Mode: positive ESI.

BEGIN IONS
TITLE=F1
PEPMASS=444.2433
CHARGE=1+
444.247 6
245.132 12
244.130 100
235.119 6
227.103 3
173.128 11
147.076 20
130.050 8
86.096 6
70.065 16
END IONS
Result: C19H34N5O7+; most likely C19H33N5O7 as [M+H]+. No structure assigned. (p = 0.98). tR 1.2 min.
Annotated peaks: 70.065 C4H8N+; 86.096 C5H12N+; 130.050 C5H8NO3+; 147.076 C5H11N2O3+; 173.128 C8H17N2O2+; 235.119 C11H15N4O2+; 244.130 C10H18N3O4+; 444.247 C19H34N5O7+ precursor
Ranked candidates for C19H33N5O7 [M+H]+: 0.13 CCC(C)C(NC(=O)C(N)CO)C(=O)N1CCCC1C(=O)NC(CCC(N)=O)C(=O)O (in silico); 0.06 CC(C)CC(NC(=O)C(N)CO)C(=O)N1CCCC1C(=O)NC(CCC(N)=O)C(=O)O (in silico); 0.81 other

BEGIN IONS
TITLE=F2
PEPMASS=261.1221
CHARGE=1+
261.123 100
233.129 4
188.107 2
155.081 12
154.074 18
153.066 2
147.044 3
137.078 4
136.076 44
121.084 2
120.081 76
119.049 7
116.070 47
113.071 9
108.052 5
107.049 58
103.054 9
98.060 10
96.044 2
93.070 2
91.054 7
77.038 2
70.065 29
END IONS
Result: The ion is C14H17N2O3+. Class: Carboxylic acids and derivatives. (p = 1.00). tR 1.9 min.
Annotated peaks: 70.065 C4H8N+; 91.054 C7H7+; 98.060 C5H8NO+; 103.054 C8H7+; 107.049 C7H7O+; 113.071 C5H9N2O+; 116.070 C5H10NO2+; 119.049 C8H7O+; 120.081 C8H10N+; 136.076 C8H10NO+; 147.044 C9H7O2+; 154.074 C7H10N2O2+•; 155.081 C7H11N2O2+; 233.129 C13H17N2O2+; 261.123 C14H17N2O3+ precursor

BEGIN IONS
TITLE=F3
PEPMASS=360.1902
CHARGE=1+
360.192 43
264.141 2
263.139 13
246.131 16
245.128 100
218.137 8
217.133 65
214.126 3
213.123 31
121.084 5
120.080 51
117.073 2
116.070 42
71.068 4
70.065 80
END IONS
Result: The ion is C19H26N3O4+. Class: Polypeptides. (p = 1.00). tR 2.4 min.
Annotated peaks: 70.065 C4H8N+; 116.070 C5H10NO2+; 120.080 C8H10N+; 213.123 C10H17N2O3+; 217.133 C13H17N2O+; 245.128 C14H17N2O2+; 263.139 C14H19N2O3+; 360.192 C19H26N3O4+ precursor

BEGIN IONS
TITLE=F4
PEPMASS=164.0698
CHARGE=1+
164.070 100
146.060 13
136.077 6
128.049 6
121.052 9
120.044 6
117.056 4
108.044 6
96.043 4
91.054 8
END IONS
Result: The ion is C9H10NO2+. (p = 1.00). tR 3.0 min.
Annotated peaks: 91.054 C7H7+; 96.043 C5H6NO+; 108.044 C6H6NO+; 117.056 C8H7N+•; 120.044 C7H6NO+; 121.052 C7H7NO+•; 128.049 C9H6N+; 146.060 C9H8NO+; 164.070 C9H10NO2+ precursor

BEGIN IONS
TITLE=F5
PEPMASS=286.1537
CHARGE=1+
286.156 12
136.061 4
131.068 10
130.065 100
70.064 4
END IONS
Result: C16H20N3O2+; most likely C16H19N3O2 as [M+H]+. No structure assigned. (p = 0.94). tR 5.4 min.
Annotated peaks: 130.065 C9H8N+; 286.156 C16H20N3O2+ precursor

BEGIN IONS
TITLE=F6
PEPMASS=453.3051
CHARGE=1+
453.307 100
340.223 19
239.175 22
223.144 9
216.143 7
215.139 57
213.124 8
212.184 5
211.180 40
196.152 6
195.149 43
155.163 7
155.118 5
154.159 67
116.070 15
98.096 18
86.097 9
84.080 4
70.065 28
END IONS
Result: C23H41N4O5+; most likely C23H40N4O5 as [M+H]+. No structure assigned. (p = 0.94). tR 5.4 min.
Annotated peaks: 70.065 C4H8N+; 84.080 C5H10N+; 86.097 C5H12N+; 98.096 C6H12N+; 116.070 C5H10NO2+; 154.159 C10H20N+; 155.118 C8H15N2O+; 195.149 C11H19N2O+; 211.180 C12H23N2O+; 213.124 C10H17N2O3+; 215.139 C10H19N2O3+; 223.144 C12H19N2O2+; 239.175 C13H23N2O2+; 340.223 C17H30N3O4+; 453.307 C23H41N4O5+ precursor

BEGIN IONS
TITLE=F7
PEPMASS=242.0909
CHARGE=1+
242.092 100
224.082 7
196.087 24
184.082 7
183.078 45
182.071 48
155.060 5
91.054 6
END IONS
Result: C13H12N3O2+; most likely C13H11N3O2 as [M+H]+. No structure assigned. (p = 0.98). tR 5.9 min.
Annotated peaks: 91.054 C7H7+; 155.060 C10H7N2+; 182.071 C11H8N3+; 183.078 C11H9N3+•; 196.087 C12H10N3+; 224.082 C13H10N3O+; 242.092 C13H12N3O2+ precursor

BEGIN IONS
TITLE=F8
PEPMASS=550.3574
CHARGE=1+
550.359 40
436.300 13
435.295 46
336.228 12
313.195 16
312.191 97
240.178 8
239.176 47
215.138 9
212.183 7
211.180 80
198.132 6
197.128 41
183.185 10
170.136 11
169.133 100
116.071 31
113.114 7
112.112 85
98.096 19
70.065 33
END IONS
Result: C28H48N5O6+; most likely C28H47N5O6 as [M+H]+. No structure assigned. Class: Carboxylic acids and derivatives. (p = 0.96). tR 6.1 min.
Annotated peaks: 70.065 C4H8N+; 98.096 C6H12N+; 112.112 C7H14N+; 116.071 C5H10NO2+; 169.133 C9H17N2O+; 183.185 C11H23N2+; 197.128 C10H17N2O2+; 211.180 C12H23N2O+; 215.138 C10H19N2O3+; 239.176 C13H23N2O2+; 312.191 C15H26N3O4+; 336.228 C18H30N3O3+; 435.295 C23H39N4O4+; 550.359 C28H48N5O6+ precursor

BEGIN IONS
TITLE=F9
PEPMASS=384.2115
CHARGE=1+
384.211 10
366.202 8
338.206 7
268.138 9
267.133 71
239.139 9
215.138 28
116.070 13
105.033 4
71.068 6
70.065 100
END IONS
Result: C18H30N3O6+; most likely C18H29N3O6 as [M+H]+. No structure assigned. (p = 0.94). tR 6.5 min.
Annotated peaks: 70.065 C4H8N+; 105.033 C7H5O+; 116.070 C5H10NO2+; 215.138 C10H19N2O3+; 239.139 C12H19N2O3+; 267.133 C13H19N2O4+; 338.206 C17H28N3O4+; 366.202 C18H28N3O5+; 384.211 C18H30N3O6+ precursor

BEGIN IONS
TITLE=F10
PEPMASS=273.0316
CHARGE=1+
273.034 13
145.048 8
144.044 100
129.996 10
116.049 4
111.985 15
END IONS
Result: The ion is C13H9N2O3S+. Class: Indoles and derivatives. (p = 1.00). tR 7.5 min.
Annotated peaks: 111.985 C4H2NOS+; 116.049 C8H6N+; 129.996 C4H4NO2S+; 144.044 C9H6NO+; 273.034 C13H9N2O3S+ precursor

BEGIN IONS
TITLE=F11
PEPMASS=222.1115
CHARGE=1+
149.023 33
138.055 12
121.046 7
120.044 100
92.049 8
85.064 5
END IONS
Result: C12H16NO3+; most likely C12H15NO3 as [M+H]+. No structure assigned. Class: Benzene and substituted derivatives. (p = 0.99). tR 7.7 min.
Annotated peaks: 85.064 C5H9O+; 92.049 C6H6N+; 120.044 C7H6NO+; 138.055 C7H8NO2+; 149.023 C8H5O3+

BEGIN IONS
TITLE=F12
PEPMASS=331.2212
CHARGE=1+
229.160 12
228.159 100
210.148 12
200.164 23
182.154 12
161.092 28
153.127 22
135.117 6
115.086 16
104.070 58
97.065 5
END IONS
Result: Ion formula probably C16H31N2O5+. (p = 0.69). tR 7.7 min.
Annotated peaks: 97.065 C6H9O+; 104.070 C4H10NO2+; 115.086 C5H11N2O+; 135.117 C10H15+; 153.127 C10H17O+; 161.092 C6H13N2O3+; 182.154 C11H20NO+; 200.164 C11H22NO2+; 210.148 C12H20NO2+; 228.159 C12H22NO3+
Ranked candidates for C16H30N2O5 [M+H]+: 0.12 CCCCCCCC(O)CC(=O)NCC(=O)NC(CC)C(=O)O (in silico); 0.88 other

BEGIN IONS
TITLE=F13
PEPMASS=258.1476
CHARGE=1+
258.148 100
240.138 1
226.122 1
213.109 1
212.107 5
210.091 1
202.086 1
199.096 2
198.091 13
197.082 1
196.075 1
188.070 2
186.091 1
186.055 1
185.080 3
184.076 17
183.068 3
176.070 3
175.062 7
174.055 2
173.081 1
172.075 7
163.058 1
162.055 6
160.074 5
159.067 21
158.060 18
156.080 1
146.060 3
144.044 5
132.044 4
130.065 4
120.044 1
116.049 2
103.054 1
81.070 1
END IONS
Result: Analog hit: a known compound | CCCCCC=CCc1c(C)c(O)c2ccccc2[n+]1[O-] | [M+H]+ | delta -28.0313 | -C2H4. Likely C16H19NO2, observed as [M+H]+. tR 8.5 min.
Annotated peaks: 103.054 C8H7+; 116.049 C8H6N+; 120.044 C7H6NO+; 130.065 C9H8N+; 132.044 C8H6NO+; 144.044 C9H6NO+; 146.060 C9H8NO+; 156.080 C11H10N+; 158.060 C10H8NO+; 159.067 C10H9NO+•; 162.055 C9H8NO2+; 172.075 C11H10NO+; 174.055 C10H8NO2+; 175.062 C10H9NO2+•; 176.070 C10H10NO2+; 183.068 C12H9NO+•; 184.076 C12H10NO+; 186.055 C11H8NO2+; 186.091 C12H12NO+; 188.070 C11H10NO2+; 196.075 C13H10NO+; 198.091 C13H12NO+; 202.086 C12H12NO2+; 210.091 C14H12NO+; 212.107 C14H14NO+; 226.122 C15H16NO+; 240.138 C16H18NO+; 258.148 C16H20NO2+ precursor

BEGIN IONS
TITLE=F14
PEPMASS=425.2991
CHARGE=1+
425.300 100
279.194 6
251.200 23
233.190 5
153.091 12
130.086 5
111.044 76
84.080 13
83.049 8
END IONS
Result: Ion formula probably C23H41N2O5+. (p = 0.66). tR 8.9 min.
Annotated peaks: 83.049 C5H7O+; 84.080 C5H10N+; 111.044 C6H7O2+; 130.086 C6H12NO2+; 153.091 C9H13O2+; 233.190 C16H25O+; 251.200 C16H27O2+; 279.194 C17H27O3+; 425.300 C23H41N2O5+ precursor

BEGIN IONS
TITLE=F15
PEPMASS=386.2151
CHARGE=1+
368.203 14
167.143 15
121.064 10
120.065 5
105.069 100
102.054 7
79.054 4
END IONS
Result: Ion formula probably C19H32NO7+. (p = 0.50). tR 9.0 min.
Annotated peaks: 79.054 C6H7+; 105.069 C8H9+; 120.065 C4H10NO3+; 121.064 C8H9O+; 167.143 C11H19O+

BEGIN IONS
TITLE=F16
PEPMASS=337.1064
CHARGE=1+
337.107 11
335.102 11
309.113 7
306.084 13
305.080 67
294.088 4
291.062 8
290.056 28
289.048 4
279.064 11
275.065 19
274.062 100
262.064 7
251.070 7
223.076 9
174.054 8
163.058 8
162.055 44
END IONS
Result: The ion is C20H17O5+. (p = 0.97). tR 9.2 min.
Annotated peaks: 223.076 C15H11O2+; 251.070 C16H11O3+; 274.062 C18H10O3+•; 279.064 C17H11O4+; 290.056 C18H10O4+•; 305.080 C19H13O4+

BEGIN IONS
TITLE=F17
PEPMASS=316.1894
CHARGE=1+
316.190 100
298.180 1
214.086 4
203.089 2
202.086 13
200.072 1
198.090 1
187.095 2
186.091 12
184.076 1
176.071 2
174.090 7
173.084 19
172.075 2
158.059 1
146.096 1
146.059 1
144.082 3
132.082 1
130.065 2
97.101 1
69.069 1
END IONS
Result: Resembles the [M+H]+ spectrum of HMHQ (CCCCCCCc1nc2ccccc2c(O)c1C, m/z 258.1852); the precursor differs by +C2H2O2. Formula C19H25NO3, [M+H]+. The link is tentative. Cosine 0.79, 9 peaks. tR 9.4 min.
Annotated peaks: 130.065 C9H8N+; 172.075 C11H10NO+; 173.084 C11H11NO+•; 186.091 C12H12NO+; 202.086 C12H12NO2+; 316.190 C19H26NO3+ precursor

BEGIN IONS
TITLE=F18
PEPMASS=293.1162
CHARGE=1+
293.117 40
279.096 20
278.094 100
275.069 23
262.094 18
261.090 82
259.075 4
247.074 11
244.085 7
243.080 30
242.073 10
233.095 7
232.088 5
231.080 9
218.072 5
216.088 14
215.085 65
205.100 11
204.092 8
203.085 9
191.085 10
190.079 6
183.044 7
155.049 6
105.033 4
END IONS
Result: C19H17O3+; most likely C19H16O3 as [M+H]+. No structure assigned. Class: Benzene and substituted derivatives. (p = 1.00). tR 9.6 min.
Annotated peaks: 105.033 C7H5O+; 155.049 C11H7O+; 183.044 C12H7O2+; 191.085 C15H11+; 203.085 C16H11+; 215.085 C17H11+; 231.080 C17H11O+; 233.095 C17H13O+; 242.073 C18H10O+•; 243.080 C18H11O+; 247.074 C17H11O2+; 259.075 C18H11O2+; 261.090 C18H13O2+; 278.094 C18H14O3+•; 293.117 C19H17O3+ precursor

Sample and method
Species: Burkholderia thailandensis
MS platform: impact II
Run details: material: bacterial culture extract; extract: ethyl acetate (100%)
Repository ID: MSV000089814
